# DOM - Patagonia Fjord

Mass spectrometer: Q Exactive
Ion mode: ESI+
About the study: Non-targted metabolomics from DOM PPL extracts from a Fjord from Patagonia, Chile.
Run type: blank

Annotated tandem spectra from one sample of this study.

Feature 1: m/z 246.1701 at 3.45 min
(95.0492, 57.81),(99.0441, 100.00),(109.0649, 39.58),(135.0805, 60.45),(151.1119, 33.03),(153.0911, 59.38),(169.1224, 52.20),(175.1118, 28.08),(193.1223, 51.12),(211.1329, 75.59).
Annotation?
Composition C12H24NO4+; not identified further.
Peaks:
- m/z 95.0492 C6H7O+
- m/z 99.0441 C5H7O2+
- m/z 109.0649 C7H9O+
- m/z 135.0805 C9H11O+
- m/z 151.1119 C10H15O+
- m/z 153.0911 C9H13O2+
- m/z 169.1224 C10H17O2+
- m/z 175.1118 C12H15O+
- m/z 193.1223 C12H17O2+
- m/z 211.1329 C12H19O3+

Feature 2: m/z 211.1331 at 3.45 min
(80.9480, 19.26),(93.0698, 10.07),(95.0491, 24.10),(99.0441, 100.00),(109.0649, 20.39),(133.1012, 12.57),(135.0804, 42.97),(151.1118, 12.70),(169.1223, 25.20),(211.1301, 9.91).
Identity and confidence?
Composition C12H19O3+; not identified further.
Peaks:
- m/z 93.0698 C7H9+
- m/z 95.0491 C6H7O+
- m/z 99.0441 C5H7O2+
- m/z 109.0649 C7H9O+
- m/z 133.1012 C10H13+
- m/z 135.0804 C9H11O+
- m/z 151.1118 C10H15O+
- m/z 169.1223 C10H17O2+

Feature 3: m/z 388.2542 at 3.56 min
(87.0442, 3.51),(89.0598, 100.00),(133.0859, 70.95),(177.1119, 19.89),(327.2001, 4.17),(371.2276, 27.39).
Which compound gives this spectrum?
Octaethylene glycol, OCCOCCOCCOCCOCCOCCOCCOCCO; C16H34O9, [M+NH4]+. No standard was run. Class: Organooxygen compounds.
Candidates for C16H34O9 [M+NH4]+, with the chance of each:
- Octaethylene glycol, OCCOCCOCCOCCOCCOCCOCCOCCO, p=0.91
- something else, p=0.09
Peaks:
- m/z 89.0598 C4H9O2+
- m/z 133.0859 C6H13O3+
- m/z 177.1119 C8H17O4+
- m/z 371.2276 C16H35O9+

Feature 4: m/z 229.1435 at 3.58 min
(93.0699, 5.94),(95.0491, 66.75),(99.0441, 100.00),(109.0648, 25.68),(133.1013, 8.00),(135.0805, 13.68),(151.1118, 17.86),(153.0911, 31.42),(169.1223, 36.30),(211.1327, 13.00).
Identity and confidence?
Ion C12H21O4+, likely [M+H]+ of C12H20O4; structure open.
Peaks:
- m/z 93.0699 C7H9+
- m/z 95.0491 C6H7O+
- m/z 99.0441 C5H7O2+
- m/z 109.0648 C7H9O+
- m/z 133.1013 C10H13+
- m/z 135.0805 C9H11O+
- m/z 151.1118 C10H15O+
- m/z 153.0911 C9H13O2+
- m/z 169.1223 C10H17O2+
- m/z 211.1327 C12H19O3+

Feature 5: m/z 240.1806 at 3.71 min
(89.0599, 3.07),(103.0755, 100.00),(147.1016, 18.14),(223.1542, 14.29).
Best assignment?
Tetraglyme, COCCOCCOCCOCCOC; C10H22O5, [M+NH4]+. No standard was run. Class: Organooxygen compounds.
Candidates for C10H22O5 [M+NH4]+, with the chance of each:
- Tetraglyme, COCCOCCOCCOCCOC, p=0.97
- something else, p=0.03
Peaks:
- m/z 103.0755 C5H11O2+
- m/z 147.1016 C7H15O3+
- m/z 223.1542 C10H23O5+

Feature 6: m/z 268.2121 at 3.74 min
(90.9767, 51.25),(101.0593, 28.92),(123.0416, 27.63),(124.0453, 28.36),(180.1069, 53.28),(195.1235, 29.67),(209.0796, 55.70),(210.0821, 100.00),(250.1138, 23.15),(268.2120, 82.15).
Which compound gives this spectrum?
Unknown.

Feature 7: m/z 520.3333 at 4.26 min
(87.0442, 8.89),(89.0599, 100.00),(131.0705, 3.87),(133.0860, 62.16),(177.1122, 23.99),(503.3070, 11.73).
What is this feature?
Level 2: undecaethylene glycol | C22H46O12 | [M+NH4]+ | C(COCCOCCOCCOCCOCCOCCO)OCCOCCOCCOCCO Regioisomers cannot be ruled out by MS2. Class: Organic oxygen compounds / Organooxygen compounds.
Peaks:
- m/z 87.0442 C4H7O2+
- m/z 89.0599 C4H9O2+
- m/z 131.0705 C6H11O3+
- m/z 133.0860 C6H13O3+
- m/z 177.1122 C8H17O4+
- m/z 503.3070 C22H47O12+

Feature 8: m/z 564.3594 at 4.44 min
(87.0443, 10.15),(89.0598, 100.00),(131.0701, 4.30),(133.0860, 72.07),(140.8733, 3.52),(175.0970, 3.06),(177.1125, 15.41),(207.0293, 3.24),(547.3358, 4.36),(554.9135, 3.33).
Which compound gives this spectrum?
Formula C24H50O13, ion [M+NH4]+. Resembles dodecaethylene glycol (O(CCOCCO)CCOCCOCCOCCOCCOCCOCCOCCOCCOCCO) but not peak for peak; possibly an isomer.
Peaks:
- m/z 87.0443 C4H7O2+
- m/z 89.0598 C4H9O2+
- m/z 131.0701 C6H11O3+
- m/z 133.0860 C6H13O3+
- m/z 175.0970 C8H15O4+
- m/z 177.1125 C8H17O4+

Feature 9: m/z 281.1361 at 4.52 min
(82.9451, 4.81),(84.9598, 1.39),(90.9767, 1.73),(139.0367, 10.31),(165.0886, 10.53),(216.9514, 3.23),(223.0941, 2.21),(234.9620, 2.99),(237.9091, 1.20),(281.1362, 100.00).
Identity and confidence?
No confident match or formula.

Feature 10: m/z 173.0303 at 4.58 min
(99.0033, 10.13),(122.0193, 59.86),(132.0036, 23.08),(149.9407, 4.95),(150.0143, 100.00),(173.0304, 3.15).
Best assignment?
Not annotated.

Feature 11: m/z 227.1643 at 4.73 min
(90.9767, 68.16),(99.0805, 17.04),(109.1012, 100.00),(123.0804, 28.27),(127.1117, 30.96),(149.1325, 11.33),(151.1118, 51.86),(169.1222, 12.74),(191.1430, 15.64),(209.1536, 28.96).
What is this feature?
Composition C13H23O3+; not identified further.
Peaks:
- m/z 99.0805 C6H11O+
- m/z 109.1012 C8H13+
- m/z 123.0804 C8H11O+
- m/z 127.1117 C8H15O+
- m/z 149.1325 C11H17+
- m/z 151.1118 C10H15O+
- m/z 169.1222 C10H17O2+
- m/z 191.1430 C13H19O+
- m/z 209.1536 C13H21O2+

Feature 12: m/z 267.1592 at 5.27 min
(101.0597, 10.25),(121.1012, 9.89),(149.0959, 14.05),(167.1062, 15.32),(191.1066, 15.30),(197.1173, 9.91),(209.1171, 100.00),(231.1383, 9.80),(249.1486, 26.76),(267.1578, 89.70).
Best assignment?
Composition C15H23O4+; not identified further.
Peaks:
- m/z 101.0597 C5H9O2+
- m/z 121.1012 C9H13+
- m/z 149.0959 C10H13O+
- m/z 167.1062 C10H15O2+
- m/z 191.1066 C12H15O2+
- m/z 197.1173 C11H17O3+
- m/z 209.1171 C12H17O3+
- m/z 231.1383 C15H19O2+
- m/z 249.1486 C15H21O3+
- m/z 267.1578 C15H23O4+ (precursor)

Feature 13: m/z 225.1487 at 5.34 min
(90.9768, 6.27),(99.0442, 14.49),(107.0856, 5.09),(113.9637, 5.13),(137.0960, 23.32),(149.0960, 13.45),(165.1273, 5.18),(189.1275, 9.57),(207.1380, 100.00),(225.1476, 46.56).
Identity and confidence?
Ion C13H21O3+, likely [M+H]+ of C13H20O3; structure open.
Peaks:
- m/z 99.0442 C5H7O2+
- m/z 107.0856 C8H11+
- m/z 137.0960 C9H13O+
- m/z 149.0960 C10H13O+
- m/z 165.1273 C11H17O+
- m/z 189.1275 C13H17O+
- m/z 207.1380 C13H19O2+
- m/z 225.1476 C13H21O3+ (precursor)

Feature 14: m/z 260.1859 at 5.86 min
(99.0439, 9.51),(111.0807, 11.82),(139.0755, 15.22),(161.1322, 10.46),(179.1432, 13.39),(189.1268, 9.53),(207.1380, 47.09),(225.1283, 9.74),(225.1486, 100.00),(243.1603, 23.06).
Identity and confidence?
Composition C13H26NO4+; not identified further.
Peaks:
- m/z 99.0439 C5H7O2+
- m/z 111.0807 C7H11O+
- m/z 139.0755 C8H11O2+
- m/z 161.1322 C12H17+
- m/z 179.1432 C12H19O+
- m/z 189.1268 C13H17O+
- m/z 207.1380 C13H19O2+
- m/z 225.1486 C13H21O3+

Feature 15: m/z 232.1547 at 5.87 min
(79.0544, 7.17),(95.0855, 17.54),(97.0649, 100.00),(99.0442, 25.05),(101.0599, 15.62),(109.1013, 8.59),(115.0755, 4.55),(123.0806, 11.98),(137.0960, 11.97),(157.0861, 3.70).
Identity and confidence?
Composition C11H22NO4+; not identified further.
Peaks:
- m/z 79.0544 C6H7+
- m/z 95.0855 C7H11+
- m/z 97.0649 C6H9O+
- m/z 99.0442 C5H7O2+
- m/z 101.0599 C5H9O2+
- m/z 109.1013 C8H13+
- m/z 115.0755 C6H11O2+
- m/z 123.0806 C8H11O+
- m/z 137.0960 C9H13O+

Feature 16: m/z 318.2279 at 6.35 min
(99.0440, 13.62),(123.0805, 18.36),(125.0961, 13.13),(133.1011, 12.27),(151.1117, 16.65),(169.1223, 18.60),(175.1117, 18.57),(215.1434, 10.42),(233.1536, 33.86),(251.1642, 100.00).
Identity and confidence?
Ion C16H32NO5+, likely [M+NH4]+ of C16H28O5; structure open.
Peaks:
- m/z 99.0440 C5H7O2+
- m/z 123.0805 C8H11O+
- m/z 125.0961 C8H13O+
- m/z 133.1011 C10H13+
- m/z 151.1117 C10H15O+
- m/z 169.1223 C10H17O2+
- m/z 215.1434 C15H19O+
- m/z 233.1536 C15H21O2+
- m/z 251.1642 C15H23O3+

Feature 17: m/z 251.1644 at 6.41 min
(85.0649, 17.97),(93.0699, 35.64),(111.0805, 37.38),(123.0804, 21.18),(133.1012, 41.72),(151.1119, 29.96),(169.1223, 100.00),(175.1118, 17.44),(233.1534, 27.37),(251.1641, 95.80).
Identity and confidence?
Composition C15H23O3+; not identified further.
Peaks:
- m/z 85.0649 C5H9O+
- m/z 93.0699 C7H9+
- m/z 111.0805 C7H11O+
- m/z 123.0804 C8H11O+
- m/z 133.1012 C10H13+
- m/z 151.1119 C10H15O+
- m/z 169.1223 C10H17O2+
- m/z 175.1118 C12H15O+
- m/z 233.1534 C15H21O2+
- m/z 251.1641 C15H23O3+ (precursor)

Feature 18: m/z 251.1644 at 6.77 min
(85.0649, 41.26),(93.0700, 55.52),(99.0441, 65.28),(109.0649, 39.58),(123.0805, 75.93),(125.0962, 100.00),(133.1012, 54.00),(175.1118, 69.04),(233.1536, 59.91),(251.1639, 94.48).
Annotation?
Composition C15H23O3+; not identified further.
Peaks:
- m/z 85.0649 C5H9O+
- m/z 93.0700 C7H9+
- m/z 99.0441 C5H7O2+
- m/z 109.0649 C7H9O+
- m/z 123.0805 C8H11O+
- m/z 125.0962 C8H13O+
- m/z 133.1012 C10H13+
- m/z 175.1118 C12H15O+
- m/z 233.1536 C15H21O2+
- m/z 251.1639 C15H23O3+ (precursor)

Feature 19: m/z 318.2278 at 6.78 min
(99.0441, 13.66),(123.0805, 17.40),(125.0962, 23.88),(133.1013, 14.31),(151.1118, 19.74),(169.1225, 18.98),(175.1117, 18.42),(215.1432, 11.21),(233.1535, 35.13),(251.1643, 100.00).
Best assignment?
Ion C16H32NO5+, likely [M+NH4]+ of C16H28O5; structure open.
Peaks:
- m/z 99.0441 C5H7O2+
- m/z 123.0805 C8H11O+
- m/z 125.0962 C8H13O+
- m/z 133.1013 C10H13+
- m/z 151.1118 C10H15O+
- m/z 169.1225 C10H17O2+
- m/z 215.1432 C15H19O+
- m/z 233.1535 C15H21O2+
- m/z 251.1643 C15H23O3+

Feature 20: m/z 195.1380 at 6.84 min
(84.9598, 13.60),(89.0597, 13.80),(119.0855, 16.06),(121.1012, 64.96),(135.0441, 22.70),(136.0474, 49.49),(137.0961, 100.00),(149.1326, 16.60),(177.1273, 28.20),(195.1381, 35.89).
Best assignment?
Composition C12H19O2+; not identified further.
Candidates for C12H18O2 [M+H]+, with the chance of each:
- 3,4,4-trimethyl-5-(2-oxopropyl)cyclohex-2-en-1-one, CC(=O)CC1CC(=O)C=C(C)C1(C)C, p=0.11
- 7,7-dimethyl-1-(2-oxopropyl)bicyclo[2.2.1]heptan-2-one, CC(=O)CC12CCC(CC1=O)C2(C)C, p=0.07
- something else, p=0.82
Peaks:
- m/z 119.0855 C9H11+
- m/z 121.1012 C9H13+
- m/z 137.0961 C9H13O+
- m/z 149.1326 C11H17+
- m/z 177.1273 C12H17O+
- m/z 195.1381 C12H19O2+ (precursor)

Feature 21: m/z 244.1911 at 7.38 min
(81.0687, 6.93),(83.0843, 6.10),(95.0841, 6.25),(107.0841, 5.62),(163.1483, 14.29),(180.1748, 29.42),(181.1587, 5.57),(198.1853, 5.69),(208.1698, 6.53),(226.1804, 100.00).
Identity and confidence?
Ion C13H26NO3+, likely [M+H]+ of C13H25NO3; structure open. Class: Fatty Acyls.
Candidates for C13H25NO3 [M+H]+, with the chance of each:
- 13-amino-13-oxotridecanoic acid, NC(=O)CCCCCCCCCCCC(=O)O (in silico), p=0.21
- something else, p=0.79
Peaks:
- m/z 163.1483 C12H19+
- m/z 180.1748 C12H22N+
- m/z 181.1587 C12H21O+
- m/z 198.1853 C12H24NO+
- m/z 208.1698 C13H22NO+
- m/z 226.1804 C13H24NO2+

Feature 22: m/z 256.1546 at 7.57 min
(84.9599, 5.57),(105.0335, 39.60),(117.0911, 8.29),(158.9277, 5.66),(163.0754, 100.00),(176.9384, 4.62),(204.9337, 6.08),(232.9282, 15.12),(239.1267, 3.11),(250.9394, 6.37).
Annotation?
Ion C13H22NO4+, likely [M+NH4]+ of C13H18O4; structure open. Class: Benzene and substituted derivatives.
Candidates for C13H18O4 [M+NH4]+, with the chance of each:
- 1-(2-hydroxypropoxy)propan-2-yl benzoate, CC(O)COCC(C)OC(=O)c1ccccc1, p=0.04
- 2-(2-hydroxypropoxy)propyl benzoate, CC(O)COC(C)COC(=O)c1ccccc1, p=0.04
- 1-(1-hydroxypropan-2-yloxy)propan-2-yl benzoate, CC(CO)OCC(C)OC(=O)c1ccccc1, p=0.04
- something else, p=0.88
Peaks:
- m/z 105.0335 C7H5O+
- m/z 117.0911 C6H13O2+
- m/z 163.0754 C10H11O2+

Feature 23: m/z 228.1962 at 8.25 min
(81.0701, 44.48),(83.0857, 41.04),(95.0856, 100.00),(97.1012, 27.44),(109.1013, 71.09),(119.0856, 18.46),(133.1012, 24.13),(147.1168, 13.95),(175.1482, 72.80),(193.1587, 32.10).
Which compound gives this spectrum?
Composition C13H26NO2+; not identified further. Class: Fatty Acyls.
Peaks:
- m/z 81.0701 C6H9+
- m/z 83.0857 C6H11+
- m/z 95.0856 C7H11+
- m/z 97.1012 C7H13+
- m/z 109.1013 C8H13+
- m/z 119.0856 C9H11+
- m/z 133.1012 C10H13+
- m/z 147.1168 C11H15+
- m/z 175.1482 C13H19+
- m/z 193.1587 C13H21O+

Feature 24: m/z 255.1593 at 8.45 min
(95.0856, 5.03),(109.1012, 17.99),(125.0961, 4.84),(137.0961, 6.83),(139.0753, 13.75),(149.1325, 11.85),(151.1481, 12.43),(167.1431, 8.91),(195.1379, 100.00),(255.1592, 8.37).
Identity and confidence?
Composition C14H23O4+; not identified further.
Peaks:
- m/z 95.0856 C7H11+
- m/z 109.1012 C8H13+
- m/z 125.0961 C8H13O+
- m/z 137.0961 C9H13O+
- m/z 139.0753 C8H11O2+
- m/z 149.1325 C11H17+
- m/z 151.1481 C11H19+
- m/z 167.1431 C11H19O+
- m/z 195.1379 C12H19O2+
- m/z 255.1592 C14H23O4+ (precursor)

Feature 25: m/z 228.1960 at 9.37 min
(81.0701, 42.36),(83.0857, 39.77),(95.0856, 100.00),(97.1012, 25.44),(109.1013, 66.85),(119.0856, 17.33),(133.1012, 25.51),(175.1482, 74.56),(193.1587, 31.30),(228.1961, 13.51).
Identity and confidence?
Composition C13H26NO2+; not identified further. Class: Fatty Acyls.
Peaks:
- m/z 81.0701 C6H9+
- m/z 83.0857 C6H11+
- m/z 95.0856 C7H11+
- m/z 97.1012 C7H13+
- m/z 109.1013 C8H13+
- m/z 119.0856 C9H11+
- m/z 133.1012 C10H13+
- m/z 175.1482 C13H19+
- m/z 193.1587 C13H21O+
- m/z 228.1961 C13H26NO2+ (precursor)

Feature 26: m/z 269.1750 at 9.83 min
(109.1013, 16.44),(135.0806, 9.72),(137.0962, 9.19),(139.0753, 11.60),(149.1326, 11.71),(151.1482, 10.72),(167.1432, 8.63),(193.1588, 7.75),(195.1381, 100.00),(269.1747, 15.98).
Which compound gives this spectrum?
Ion C15H25O4+, likely [M+H]+ of C15H24O4; structure open.
Peaks:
- m/z 109.1013 C8H13+
- m/z 135.0806 C9H11O+
- m/z 137.0962 C9H13O+
- m/z 139.0753 C8H11O2+
- m/z 149.1326 C11H17+
- m/z 151.1482 C11H19+
- m/z 167.1432 C11H19O+
- m/z 193.1588 C13H21O+
- m/z 195.1381 C12H19O2+
- m/z 269.1747 C15H25O4+ (precursor)

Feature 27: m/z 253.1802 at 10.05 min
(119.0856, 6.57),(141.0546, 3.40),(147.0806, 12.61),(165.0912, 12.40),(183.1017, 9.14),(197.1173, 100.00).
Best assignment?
Ion C15H25O3+, likely [M+H]+ of C15H24O3; structure open.
Peaks:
- m/z 119.0856 C9H11+
- m/z 165.0912 C10H13O2+
- m/z 183.1017 C10H15O3+
- m/z 197.1173 C11H17O3+

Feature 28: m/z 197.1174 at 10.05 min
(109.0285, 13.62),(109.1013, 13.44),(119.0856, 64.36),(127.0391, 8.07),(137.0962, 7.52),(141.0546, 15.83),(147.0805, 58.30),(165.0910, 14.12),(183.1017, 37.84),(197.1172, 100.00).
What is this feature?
Composition C11H17O3+; not identified further. Co-elutes with 27, which gives this ion as a fragment: possibly formed in the source.
Peaks:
- m/z 109.0285 C6H5O2+
- m/z 109.1013 C8H13+
- m/z 119.0856 C9H11+
- m/z 127.0391 C6H7O3+
- m/z 137.0962 C9H13O+
- m/z 141.0546 C7H9O3+
- m/z 147.0805 C10H11O+
- m/z 165.0910 C10H13O2+
- m/z 183.1017 C10H15O3+
- m/z 197.1172 C11H17O3+ (precursor)

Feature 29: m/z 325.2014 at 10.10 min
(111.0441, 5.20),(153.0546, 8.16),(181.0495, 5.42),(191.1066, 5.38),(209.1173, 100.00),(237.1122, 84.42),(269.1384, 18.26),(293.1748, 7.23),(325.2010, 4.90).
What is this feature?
Best ion formula, uncertain: C18H29O5+.
Peaks:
- m/z 111.0441 C6H7O2+
- m/z 153.0546 C8H9O3+
- m/z 181.0495 C9H9O4+
- m/z 191.1066 C12H15O2+
- m/z 209.1173 C12H17O3+
- m/z 237.1122 C13H17O4+
- m/z 269.1384 C14H21O5+
- m/z 293.1748 C17H25O4+
- m/z 325.2010 C18H29O5+ (precursor)

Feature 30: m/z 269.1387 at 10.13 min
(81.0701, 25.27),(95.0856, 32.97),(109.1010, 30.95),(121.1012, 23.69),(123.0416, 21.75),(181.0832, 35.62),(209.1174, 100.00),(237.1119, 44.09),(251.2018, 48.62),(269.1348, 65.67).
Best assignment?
Ion C14H21O5+, likely [M+H]+ of C14H20O5; structure open.
Peaks:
- m/z 81.0701 C6H9+
- m/z 95.0856 C7H11+
- m/z 109.1010 C8H13+
- m/z 121.1012 C9H13+
- m/z 209.1174 C12H17O3+
- m/z 237.1119 C13H17O4+
